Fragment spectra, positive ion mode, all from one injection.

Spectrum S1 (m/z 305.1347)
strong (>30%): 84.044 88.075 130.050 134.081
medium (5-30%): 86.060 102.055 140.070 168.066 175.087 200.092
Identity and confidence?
Ion C12H21N2O7+, likely [M+H]+ of C12H20N2O7; structure open. RT 1.8 min.
Peaks: 84.044: C4H6NO+; 86.060: C4H8NO+; 88.075: C4H10NO+; 102.055: C4H8NO2+; 130.050: C5H8NO3+; 134.081: C5H12NO3+; 140.070: C7H10NO2+; 168.066: C8H10NO3+; 175.087: C10H11N2O+; 200.092: C9H14NO4+

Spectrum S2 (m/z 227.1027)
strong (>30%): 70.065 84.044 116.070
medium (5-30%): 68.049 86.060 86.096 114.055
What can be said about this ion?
Level 3: C10H14N2O4 | [M+H]+ | PyroGlu-Pro or isomer | O=C1CCC(C(=O)N2CCCC2C(=O)O)N1. RT 1.9 min.
Peaks: 70.065: C4H8N+; 84.044: C4H6NO+; 116.070: C5H10NO2+

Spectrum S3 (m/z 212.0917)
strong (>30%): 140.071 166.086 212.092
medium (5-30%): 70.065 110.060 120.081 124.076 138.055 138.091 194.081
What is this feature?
The ion is C10H14NO4+. RT 1.9 min.
Peaks: 70.065: C4H8N+; 110.060: C6H8NO+; 120.081: C8H10N+; 124.076: C7H10NO+; 138.055: C7H8NO2+; 138.091: C8H12NO+; 140.071: C7H10NO2+; 166.086: C9H12NO2+; 194.081: C10H12NO3+; 212.092: C10H14NO4+ precursor

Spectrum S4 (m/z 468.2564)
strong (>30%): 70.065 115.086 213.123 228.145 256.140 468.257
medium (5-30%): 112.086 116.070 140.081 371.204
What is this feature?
Ion C20H34N7O6+, likely [M+H]+ of C20H33N7O6; structure open. RT 1.9 min.
Peaks: 70.065: C4H8N+; 112.086: C5H10N3+; 115.086: C5H11N2O+; 116.070: C5H10NO2+; 140.081: C6H10N3O+; 213.123: C10H17N2O3+; 228.145: C9H18N5O2+; 256.140: C10H18N5O3+; 371.204: C15H27N6O5+; 468.257: C20H34N7O6+ precursor

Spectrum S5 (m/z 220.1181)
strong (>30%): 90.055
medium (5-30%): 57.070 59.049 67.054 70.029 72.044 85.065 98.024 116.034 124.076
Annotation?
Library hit: pantothenic acid; C9H17NO5; [M+H]+; CC(C)(CO)C(O)C(=O)NCCC(=O)O. RT 1.9 min.
Peaks: 57.070: C4H9+; 59.049: C3H7O+; 67.054: C5H7+; 70.029: C3H4NO+; 72.044: C3H6NO+; 85.065: C5H9O+; 90.055: C3H8NO2+; 98.024: C4H4NO2+; 116.034: C4H6NO3+; 124.076: C7H10NO+

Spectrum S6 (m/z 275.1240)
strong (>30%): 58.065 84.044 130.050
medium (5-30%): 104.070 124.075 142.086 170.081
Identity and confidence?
Ion C11H19N2O6+, likely [M+H]+ of C11H18N2O6; structure open. Likely class: Carboxylic acids and derivatives. RT 2.0 min.
Peaks: 58.065: C3H8N+; 84.044: C4H6NO+; 104.070: C4H10NO2+; 124.075: C7H10NO+; 130.050: C5H8NO3+; 142.086: C7H12NO2+; 170.081: C8H12NO3+
Candidates for C11H18N2O6 [M+H]+, with the chance of each: CCC(NC(=O)CCC(NC(C)=O)C(=O)O)C(=O)O (in silico) 22%; none of these 78%

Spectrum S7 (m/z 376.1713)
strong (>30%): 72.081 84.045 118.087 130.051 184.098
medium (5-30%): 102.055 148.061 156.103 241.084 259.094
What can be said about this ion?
Ion C15H26N3O8+, likely [M+H]+ of C15H25N3O8; structure open. Likely class: Carboxylic acids and derivatives. RT 2.0 min.
Peaks: 72.081: C4H10N+; 84.045: C4H6NO+; 102.055: C4H8NO2+; 118.087: C5H12NO2+; 130.051: C5H8NO3+; 184.098: C12H12N2+•; 241.084: C13H11N3O2+•; 259.094: C13H13N3O3+•
Candidates for C15H25N3O8 [M+H]+, with the chance of each: Glu-Glu-Val, CC(C)C(NC(=O)C(CCC(=O)O)NC(=O)C(N)CCC(=O)O)C(=O)O 6%; CC(C)C(NC(=O)CCC(N)C(=O)NC(CCC(=O)O)C(=O)O)C(=O)O (in silico) 5%; none of these 89%

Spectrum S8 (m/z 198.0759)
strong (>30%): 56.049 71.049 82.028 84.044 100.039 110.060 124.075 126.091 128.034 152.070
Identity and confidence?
The ion is C9H12NO4+. RT 2.0 min.
Peaks: 56.049: C3H6N+; 71.049: C4H7O+; 82.028: C4H4NO+; 84.044: C4H6NO+; 100.039: C4H6NO2+; 110.060: C6H8NO+; 124.075: C7H10NO+; 126.091: C7H12NO+; 128.034: C5H6NO3+; 152.070: C8H10NO2+

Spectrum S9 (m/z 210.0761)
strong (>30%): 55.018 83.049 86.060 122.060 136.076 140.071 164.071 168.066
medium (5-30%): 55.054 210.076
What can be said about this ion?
The ion is C10H12NO4+. RT 2.0 min.
Peaks: 55.018: C3H3O+; 55.054: C4H7+; 83.049: C5H7O+; 86.060: C4H8NO+; 122.060: C7H8NO+; 136.076: C8H10NO+; 140.071: C7H10NO2+; 164.071: C9H10NO2+; 168.066: C8H10NO3+; 210.076: C10H12NO4+ precursor

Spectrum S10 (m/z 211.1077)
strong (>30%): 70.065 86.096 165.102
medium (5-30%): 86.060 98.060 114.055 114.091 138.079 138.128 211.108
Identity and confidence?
Ion C10H15N2O3+, likely [M+H]+ of C10H14N2O3; structure open. Likely class: Carboxylic acids and derivatives. RT 2.1 min.
Peaks: 70.065: C4H8N+; 86.060: C4H8NO+; 86.096: C5H12N+; 98.060: C5H8NO+; 114.055: C5H8NO2+; 114.091: C6H12NO+; 138.079: C7H10N2O+•; 165.102: C9H13N2O+; 211.108: C10H15N2O3+ precursor
Candidates for C10H14N2O3 [M+H]+, with the chance of each: Cyclic-Pro-hyp, O=C1C2CC(O)CN2C(=O)C2CCCN12 18%; none of these 82%

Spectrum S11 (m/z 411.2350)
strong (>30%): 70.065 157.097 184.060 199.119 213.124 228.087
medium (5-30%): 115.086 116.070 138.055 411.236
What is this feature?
Ion C18H31N6O5+, likely [M+H]+ of C18H30N6O5; structure open. Likely class: Polypeptides. RT 2.1 min.
Peaks: 70.065: C4H8N+; 115.086: C5H11N2O+; 116.070: C5H10NO2+; 138.055: C7H8NO2+; 157.097: C7H13N2O2+; 184.060: C8H10NO4+; 199.119: C8H15N4O2+; 213.124: C10H17N2O3+; 228.087: C10H14NO5+; 411.236: C18H31N6O5+ precursor
Candidates for C18H30N6O5 [M+H]+, with the chance of each: CC(=O)NC(CCCNC(=N)N)C(=O)N1CCCC1C(=O)N1CCCC1C(=O)O (in silico) 16%; none of these 84%

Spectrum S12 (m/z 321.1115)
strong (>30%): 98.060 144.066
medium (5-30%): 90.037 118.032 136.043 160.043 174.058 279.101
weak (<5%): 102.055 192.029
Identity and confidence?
Ion C12H21N2O6S+, likely [M+H]+ of C12H20N2O6S; structure open. RT 2.2 min.
Peaks: 90.037: C3H8NS+; 98.060: C5H8NO+; 102.055: C4H8NO2+; 118.032: C4H8NOS+; 136.043: C4H10NO2S+; 144.066: C6H10NO3+; 160.043: C6H10NO2S+; 174.058: C7H12NO2S+; 192.029: C9H6NO4+; 279.101: C10H19N2O5S+
Candidates for C12H20N2O6S [M+H]+, with the chance of each: CC(=O)NC(CCSCCC(NC(C)=O)C(=O)O)C(=O)O (in silico) 22%; none of these 78%

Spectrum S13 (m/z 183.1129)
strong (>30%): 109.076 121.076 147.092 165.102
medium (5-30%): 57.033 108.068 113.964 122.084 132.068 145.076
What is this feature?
Ion C9H15N2O2+, likely [M+H]+ of C9H14N2O2; structure open. RT 2.2 min.
Peaks: 57.033: C3H5O+; 108.068: C6H8N2+•; 109.076: C6H9N2+; 121.076: C7H9N2+; 122.084: C7H10N2+•; 132.068: C8H8N2+•; 147.092: C9H11N2+; 165.102: C9H13N2O+

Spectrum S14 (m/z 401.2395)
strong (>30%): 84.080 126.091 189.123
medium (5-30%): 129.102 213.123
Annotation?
Ion C18H33N4O6+, likely [M+H]+ of C18H32N4O6; structure open. Likely class: Carboxylic acids and derivatives. RT 2.3 min.
Peaks: 84.080: C5H10N+; 126.091: C7H12NO+; 129.102: C6H13N2O+; 189.123: C8H17N2O3+; 213.123: C10H17N2O3+
Candidates for C18H32N4O6 [M+H]+, with the chance of each: CC(=O)NCCCCC(NC(=O)C(CCCCNC(C)=O)NC(C)=O)C(=O)O 43%; none of these 57%

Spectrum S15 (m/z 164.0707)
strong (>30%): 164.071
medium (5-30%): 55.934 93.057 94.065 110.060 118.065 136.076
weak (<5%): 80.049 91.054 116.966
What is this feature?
The ion is C9H10NO2+. RT 2.3 min.
Peaks: 80.049: C5H6N+; 91.054: C7H7+; 93.057: C6H7N+•; 94.065: C6H8N+; 110.060: C6H8NO+; 118.065: C8H8N+; 136.076: C8H10NO+; 164.071: C9H10NO2+ precursor

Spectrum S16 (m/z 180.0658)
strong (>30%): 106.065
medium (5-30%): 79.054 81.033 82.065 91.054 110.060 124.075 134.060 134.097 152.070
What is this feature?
The ion is C9H10NO3+. RT 2.3 min.
Peaks: 79.054: C6H7+; 81.033: C5H5O+; 82.065: C5H8N+; 91.054: C7H7+; 106.065: C7H8N+; 110.060: C6H8NO+; 124.075: C7H10NO+; 134.060: C8H8NO+; 152.070: C8H10NO2+

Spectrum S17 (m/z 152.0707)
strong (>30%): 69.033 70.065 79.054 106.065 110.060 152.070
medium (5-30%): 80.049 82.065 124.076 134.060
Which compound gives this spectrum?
The ion is C8H10NO2+. Co-elutes with S16, which gives this ion as a fragment: possibly formed in the source. RT 2.3 min.
Peaks: 69.033: C4H5O+; 70.065: C4H8N+; 79.054: C6H7+; 80.049: C5H6N+; 82.065: C5H8N+; 106.065: C7H8N+; 110.060: C6H8NO+; 124.076: C7H10NO+; 134.060: C8H8NO+; 152.070: C8H10NO2+ precursor

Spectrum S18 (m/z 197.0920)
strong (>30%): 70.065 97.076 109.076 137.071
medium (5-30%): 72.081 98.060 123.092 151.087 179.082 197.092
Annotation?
The ion is C9H13N2O3+. RT 2.3 min.
Peaks: 70.065: C4H8N+; 72.081: C4H10N+; 97.076: C5H9N2+; 98.060: C5H8NO+; 109.076: C6H9N2+; 123.092: C7H11N2+; 137.071: C7H9N2O+; 151.087: C8H11N2O+; 179.082: C9H11N2O2+; 197.092: C9H13N2O3+ precursor

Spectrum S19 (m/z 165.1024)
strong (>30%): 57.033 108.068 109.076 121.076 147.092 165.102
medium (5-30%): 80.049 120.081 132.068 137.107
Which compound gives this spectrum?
The ion is C9H13N2O+. RT 2.3 min.
Peaks: 57.033: C3H5O+; 80.049: C5H6N+; 108.068: C6H8N2+•; 109.076: C6H9N2+; 120.081: C8H10N+; 121.076: C7H9N2+; 132.068: C8H8N2+•; 137.107: C8H13N2+; 147.092: C9H11N2+; 165.102: C9H13N2O+ precursor

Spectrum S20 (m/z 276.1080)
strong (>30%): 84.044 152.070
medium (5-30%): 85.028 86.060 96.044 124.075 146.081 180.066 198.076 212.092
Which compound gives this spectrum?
The ion is C11H18NO7+. Likely class: Carboxylic acids and derivatives. RT 2.3 min.
Peaks: 84.044: C4H6NO+; 85.028: C4H5O2+; 86.060: C4H8NO+; 96.044: C5H6NO+; 124.075: C7H10NO+; 146.081: C6H12NO3+; 152.070: C8H10NO2+; 180.066: C9H10NO3+; 198.076: C9H12NO4+; 212.092: C10H14NO4+

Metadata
Sample origin: Amycolatopsis japonicum
Instrument: Orbitrap ID-X
Study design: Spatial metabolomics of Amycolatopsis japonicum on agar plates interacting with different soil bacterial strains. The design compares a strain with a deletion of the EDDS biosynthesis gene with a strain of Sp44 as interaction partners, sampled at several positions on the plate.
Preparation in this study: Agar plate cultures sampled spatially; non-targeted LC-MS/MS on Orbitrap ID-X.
Run details: genotype: EDDS gene deletion mutant; setting: agar plate
Study: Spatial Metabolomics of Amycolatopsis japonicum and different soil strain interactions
